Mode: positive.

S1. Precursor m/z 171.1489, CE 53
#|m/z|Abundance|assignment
1|55.0546|38|C4H7+ loss of C5H12N2O
2|57.0704|16|C4H9+ loss of C5H10N2O
3|58.0240|13|
4|72.0446|100|C3H6NO+ loss of C6H13N
5|83.0858|15|C6H11+ loss of C3H8N2O
6|84.0446|42|C4H6NO+ loss of C5H13N
7|89.0714|15|C3H9N2O+ loss of C6H10
8|130.0502|19|
9|171.1503|37|C9H19N2O+ precursor
What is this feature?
C9H19N2O+; most likely C9H18N2O as [M+H]+. No structure assigned. Estimated probability 0.82. Retention time: 13.5 min.
Chance of each structure for C9H18N2O [M+H]+: 3-Cyclohexyl-1,1-dimethylurea, CN(C)C(=O)NC1CCCCC1 (0.29); N,N,4,4,6-pentamethyl-5,6-dihydro-1,3-oxazin-2-amine, CC1CC(C)(C)N=C(N(C)C)O1 (0.10); something else (0.61)

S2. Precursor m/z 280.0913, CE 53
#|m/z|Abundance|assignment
1|56.0500|8|C3H6N+
2|59.0469|4|
3|60.0813|25|C3H10N+ protonated trimethylamine
4|70.0652|5|
5|71.0732|43|
6|74.0760|5|
7|86.0965|40|C5H12N+ loss of C3H8NaO6P
8|104.1075|64|C5H14NO+ choline
9|221.0188|56|C5H11NaO6P+ (*CCOP(=O)([O-])OCC(O)CO)
10|280.0929|100|C8H20NNaO6P+ precursor
Identity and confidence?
[M+Na]+ of Glycero-3-phosphocholine (C8H20NO6P); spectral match. C[N+](C)(C)CCOP(=O)([O-])OCC(O)CO. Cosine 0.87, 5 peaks. Retention time: 13.8 min.

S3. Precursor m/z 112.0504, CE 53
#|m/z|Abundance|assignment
1|55.0380|5|
2|67.0295|10|C3H3N2+ loss of CH3NO
3|69.0452|9|C3H5N2+ loss of HNCO
4|95.0242|52|C4H3N2O+ loss of NH3
5|112.0509|100|C4H6N3O+ precursor
Annotation?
C4H6N3O+; most likely C4H5N3O as [M+H]+. No structure assigned. Estimated probability 1.00. Retention time: 13.4 min.
Chance of each structure for C4H5N3O [M+H]+: Cytosine, N=c1ccnc(O)[nH]1 (0.18); 3-oxa-1-azabicyclo[3.1.0]hexane-2,4-diimine, N=C1OC(=N)N2CC12 (0.04); 4-methanimidoyl-1,3-dihydroimidazol-2-one, N=Cc1c[nH]c(=O)[nH]1 (0.04); something else (0.74)

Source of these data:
Organism or sample type: Rattus norvegicus
Acquired on: Thermo Q Exactive Orbitrap
Study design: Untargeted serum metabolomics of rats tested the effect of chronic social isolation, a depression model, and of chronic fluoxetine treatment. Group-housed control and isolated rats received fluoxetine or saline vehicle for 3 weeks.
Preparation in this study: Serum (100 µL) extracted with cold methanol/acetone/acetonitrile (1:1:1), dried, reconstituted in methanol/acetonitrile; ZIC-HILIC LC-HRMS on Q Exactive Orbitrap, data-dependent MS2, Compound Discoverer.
Treatment: fluoxetine
Material: serum
Time: 3 weeks treatment
Dose: 15 mg/kg/day
Health: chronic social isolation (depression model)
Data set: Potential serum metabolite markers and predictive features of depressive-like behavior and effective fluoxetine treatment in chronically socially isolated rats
